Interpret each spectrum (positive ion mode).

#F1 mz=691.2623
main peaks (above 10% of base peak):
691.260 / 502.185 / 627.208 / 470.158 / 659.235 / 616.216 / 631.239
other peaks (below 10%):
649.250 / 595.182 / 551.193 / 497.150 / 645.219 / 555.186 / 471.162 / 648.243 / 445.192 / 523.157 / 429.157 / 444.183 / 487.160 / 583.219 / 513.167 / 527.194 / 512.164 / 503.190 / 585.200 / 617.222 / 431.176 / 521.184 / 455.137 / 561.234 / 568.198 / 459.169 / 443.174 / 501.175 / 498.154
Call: No annotation. Collision energy 27.5.

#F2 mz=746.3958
main peaks (above 10% of base peak):
283.242 [C21H31+] / 85.029 [C4H5O2+] / 105.019 [C3H5O4+] / 127.039 [C6H7O3+] / 133.101 [C10H13+] / 301.253 [C21H33O+] / 87.008 [C3H3O3+] / 231.050 [C9H11O7+] / 97.029 [C5H5O2+] / 109.029 [C6H5O2+] / 159.117 [C12H15+] / 69.034 [C4H5O+] / 81.071 [C6H9+] / 249.061 [C9H13O8+] / 145.049 [C6H9O4+] / 147.117 [C11H15+] / 105.070 [C8H9+] / 149.132 [C11H17+] / 95.086 [C7H11+] / 81.034 [C5H5O+] / 121.101 [C9H13+] / 173.132 [C13H17+] / 145.101 [C11H13+] / 93.070 [C7H9+] / 187.148 [C14H19+] / 151.112 [C10H15O+] / 119.086 [C9H11+] / 109.101 [C8H13+] / 91.055 [C7H7+] / 107.086 [C8H11+] / 213.164 [C16H21+] / 161.133 [C12H17+]
other peaks (below 10%):
67.055 [C5H7+] / 165.091 [C10H13O2+] / 99.045 [C5H7O2+] / 135.117 [C10H15+]
Call: Likely formula C36H56O15 ([M+NH4]+, ion C36H60NO15+). Likely class: Steroids and steroid derivatives. (p = 0.94). Collision energy 27.5.

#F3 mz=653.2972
main peaks (above 10% of base peak):
621.271 [C36H37N4O6+ (CH4O lost)] / 561.250 [C34H33N4O4+ (C3H8O3 lost)] / 487.213
other peaks (below 10%):
622.274 / 562.254 / 589.245 [C35H33N4O5+ (C2H8O2 lost)] / 459.226 / 501.230 [C32H29N4O2+ (C5H12O5 lost)] / 225.139 [C15H17N2+] / 533.257 / 529.223 [C32H33O7+ (C5H8N4 lost)] / 431.180 [C34H23+] / 446.210 / 447.220 / 445.203 / 223.123 / 475.211 / 237.138 / 515.207 / 519.241 / 429.171 / 547.234 / 249.102 / 443.189 / 444.198 / 474.195 / 209.107 / 210.114 / 249.140 / 430.175 / 337.119 / 460.229 / 226.146 / 338.127 / 403.198 / 417.208
Call: Likely formula C37H40N4O7 ([M+H]+, ion C37H41N4O7+). Likely class: Tetrapyrroles and derivatives. (p = 0.97). Collision energy 27.5.
Possible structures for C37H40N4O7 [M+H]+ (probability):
  14% C=Cc1c2[nH]c(c1C)C=C1N=C(C(=C(O)C(=O)OC)C3=NC(=CC4=NC(=C2)C(C)=C4CC)C(C)=C3C(=O)OC)C(CCC(=O)OC)C1C
  8% C=Cc1c(C)c2cc3nc(c4c5nc(cc6[nH]c(cc1[nH]2)c(C)c6CC)C(C)=C5C(=O)OC4(OC)C(=O)OC)C(CCC(=O)OC)C3C
  78% none of these

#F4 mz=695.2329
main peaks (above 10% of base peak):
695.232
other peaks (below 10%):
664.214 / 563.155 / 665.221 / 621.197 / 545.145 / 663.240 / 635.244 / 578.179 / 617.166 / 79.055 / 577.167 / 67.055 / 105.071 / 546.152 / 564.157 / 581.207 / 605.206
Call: No confident match or formula. Collision energy 27.5.

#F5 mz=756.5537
main peaks (above 10% of base peak):
184.073 [C5H15NO4P+] / 86.097 [C5H12N+] / 125.000 [C2H6O4P+]
other peaks (below 10%):
60.082 [C3H10N+] / 71.074 / 98.985 [H4O4P+] / 756.555 [C42H79NO8P+ precursor] / 104.107 / 185.077
Call: Level 3: PC 34:3 | C42H78NO8P | [M+H]+. Only the total of carbons and double bonds is known. Collision energy 27.5.

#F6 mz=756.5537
main peaks (above 10% of base peak):
184.073 [C5H15NO4P+] / 86.097 [C5H12N+] / 125.000 [C2H6O4P+]
other peaks (below 10%):
60.082 [C3H10N+] / 71.074 / 98.985 / 756.548 [C42H79NO8P+ precursor] / 104.107 / 58.066 / 305.238
Call: [M+H]+ of PC 34:3, C42H78NO8P (rule-based lipid annotation). Collision energy 27.5.

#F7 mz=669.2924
main peaks (above 10% of base peak):
651.281 [C37H39N4O7+ (H2O lost)] / 669.293 [C37H41N4O8+ precursor] / 637.268 [C36H37N4O7+ (CH4O lost)]
other peaks (below 10%):
652.280 / 609.269 / 627.278 / 517.193 / 619.255 [C36H35N4O6+ (CH6O2 lost)] / 567.264 / 576.236 [C31H34N3O8+ (C6H7N lost)] / 535.236 / 562.221 / 433.203 / 507.201 / 503.210 / 654.271 / 549.253 / 475.172 / 591.261 / 465.191 / 577.242 / 461.198 / 490.195 / 354.122 / 604.232 / 79.055 / 178.050 / 328.144 / 449.198 / 225.104 / 489.191 / 493.227 / 81.071 / 239.120 / 240.127 / 299.142
Call: Likely formula C37H40N4O8 ([M+H]+, ion C37H41N4O8+). Likely class: Tetrapyrroles and derivatives. (p = 0.94). Collision energy 27.5.

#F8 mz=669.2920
main peaks (above 10% of base peak):
669.292 [C37H41N4O8+ precursor] / 563.228 [C33H31N4O5+ (C4H10O3 lost)]
other peaks (below 10%):
535.234 / 623.250 [C35H35N4O7+ (C2H6O lost)] / 449.197 / 609.270 [C35H37N4O6+ (C2H4O2 lost)] / 577.246 [C34H33N4O5+ (C3H8O3 lost)] / 421.202 / 595.254 [C34H35N4O6+ (C3H6O2 lost)] / 549.249 / 507.243 [C36H31N2O+ (CH10N2O7 lost)] / 448.187 [C25H26N3O5+] / 419.186 / 461.200 [C31H27NO3+•] / 637.267 [C36H37N4O7+ (CH4O lost)] / 393.207 / 405.165 / 447.176 / 420.194 / 477.186 [C35H25O2+ (C2H16N4O6 lost)] / 581.279 / 433.214 [C26H29N2O4+] / 579.253 / 489.195 [C32H27NO4+•] / 503.209 [C31H27N4O3+ (C6H14O5 lost)] / 463.214 [C29H27N4O2+] / 491.209 [C30H27N4O3+ (C7H14O5 lost)] / 564.232 / 641.298 [C36H41N4O7+ (CO lost)] / 434.211 / 435.181 / 475.211 [C29H31O6+ (C8H10N4O2 lost)] / 406.179 / 476.183 [C26H26N3O6+ (C11H15NO2 lost)] / 462.206 / 559.233 [C33H35O8+ (C4H6N4 lost)]
Call: Likely formula C37H40N4O8 ([M+H]+, ion C37H41N4O8+). Likely class: Tetrapyrroles and derivatives. (p = 0.96). Collision energy 27.5.

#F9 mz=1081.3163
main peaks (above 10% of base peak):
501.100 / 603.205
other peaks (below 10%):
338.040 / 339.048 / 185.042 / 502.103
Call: Unassigned. Collision energy 27.5.

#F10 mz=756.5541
main peaks (above 10% of base peak):
184.074 [C5H15NO4P+] / 86.097 [C5H12N+] / 125.000 [C2H6O4P+]
other peaks (below 10%):
60.082 [C3H10N+] / 98.984 / 71.074 / 756.547 [C42H79NO8P+ precursor] / 104.107
Call: Lipid: PC 34:3 (C42H78NO8P, [M+H]+). Collision energy 27.5.

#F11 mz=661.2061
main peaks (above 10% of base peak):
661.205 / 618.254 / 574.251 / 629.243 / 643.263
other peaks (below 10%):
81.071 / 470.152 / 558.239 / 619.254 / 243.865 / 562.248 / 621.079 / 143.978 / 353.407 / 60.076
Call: Not annotated. Collision energy 27.5.

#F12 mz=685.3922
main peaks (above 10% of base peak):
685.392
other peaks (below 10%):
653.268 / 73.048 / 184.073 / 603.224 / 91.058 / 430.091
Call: Unassigned. Collision energy 27.5.

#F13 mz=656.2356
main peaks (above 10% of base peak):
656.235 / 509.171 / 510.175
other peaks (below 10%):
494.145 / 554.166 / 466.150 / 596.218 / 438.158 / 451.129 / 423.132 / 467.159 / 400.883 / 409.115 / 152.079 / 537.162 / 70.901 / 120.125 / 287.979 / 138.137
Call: No annotation. Collision energy 27.5.

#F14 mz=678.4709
main peaks (above 10% of base peak):
184.073 [C5H15NO4P+] / 86.097 [C5H12N+] / 125.000 [C2H6O4P+]
other peaks (below 10%):
60.082 [C3H10N+] / 678.469 [C35H69NO9P+ precursor] / 71.074 / 98.985 / 104.108 / 185.077 / 81.071
Call: The ion is C35H69NO9P+. Likely class: Glycerophospholipids. (p = 0.98). Collision energy 27.5.

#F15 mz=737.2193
main peaks (above 10% of base peak):
309.076 [C18H13O5+] / 163.039 [C9H7O3+] / 575.188 [C27H31N2O12+ (C9H6O3 lost)] / 72.082 [C4H10N+] / 425.171 [C23H25N2O6+] / 263.071 [C17H11O3+] / 135.044 [C8H7O2+] / 235.075 [C16H11O2+] / 221.060 [C15H9O2+] / 145.029 [C9H5O2+] / 266.058 [C16H10O4+•] / 737.217 [C36H37N2O15+ precursor]
other peaks (below 10%):
295.045 [C13H11O8+] / 117.034 [C8H5O+] / 89.039 [C7H5+] / 249.055 [C16H9O3+] / 337.071 [C19H13O6+] / 408.145 [C23H22NO6+] / 89.108 [C4H13N2+] / 281.081 [C17H13O4+] / 137.060 [C8H9O2+] / 220.052 / 248.047 / 310.079 / 294.052 / 277.051 / 291.065 / 299.091 / 251.139 / 201.056 / 576.187 / 238.062 / 397.176 / 107.049 / 311.091 / 164.042
Call: Likely formula C36H36N2O15 ([M+H]+, ion C36H37N2O15+). (p = 0.98). Collision energy 27.5.

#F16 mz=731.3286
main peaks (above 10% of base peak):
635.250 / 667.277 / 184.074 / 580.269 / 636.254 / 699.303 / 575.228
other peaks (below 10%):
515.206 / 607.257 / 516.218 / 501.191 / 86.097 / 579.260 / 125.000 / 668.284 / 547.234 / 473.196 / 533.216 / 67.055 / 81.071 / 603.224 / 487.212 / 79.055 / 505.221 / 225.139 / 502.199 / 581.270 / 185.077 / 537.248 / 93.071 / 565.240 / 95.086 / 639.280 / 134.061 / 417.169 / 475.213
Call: Unassigned. Collision energy 27.5.

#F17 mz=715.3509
main peaks (above 10% of base peak):
715.351 [C33H56NaO15+ precursor] / 553.298 [C27H46NaO10+ (C6H10O5 lost)]
other peaks (below 10%):
365.106 [C12H22NaO11+] / 347.096 [C12H20NaO10+] / 259.080 / 203.052 [C6H12NaO6+] / 421.133 [C15H26NaO12+] / 391.248 [C23H35O5+] / 493.158 / 554.305 / 185.043 [C6H10NaO5+] / 91.945 / 81.071 / 182.111 / 198.889 / 323.872 / 359.715 / 529.041 / 535.299 / 545.375 / 164.835
Call: Likely formula C33H56O15 ([M+Na]+, ion C33H56NaO15+). (p = 0.95). Collision energy 27.5.

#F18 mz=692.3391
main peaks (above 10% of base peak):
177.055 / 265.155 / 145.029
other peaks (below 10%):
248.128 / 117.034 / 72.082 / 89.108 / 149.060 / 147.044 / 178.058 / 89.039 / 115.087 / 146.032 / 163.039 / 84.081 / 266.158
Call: No annotation. Collision energy 27.5.

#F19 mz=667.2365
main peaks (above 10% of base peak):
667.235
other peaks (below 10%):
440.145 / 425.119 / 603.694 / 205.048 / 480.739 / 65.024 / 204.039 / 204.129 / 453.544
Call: Unknown. Collision energy 27.5.

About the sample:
Study organism: Sagittaria trifolia
Acquired on: Q Exactive
Project: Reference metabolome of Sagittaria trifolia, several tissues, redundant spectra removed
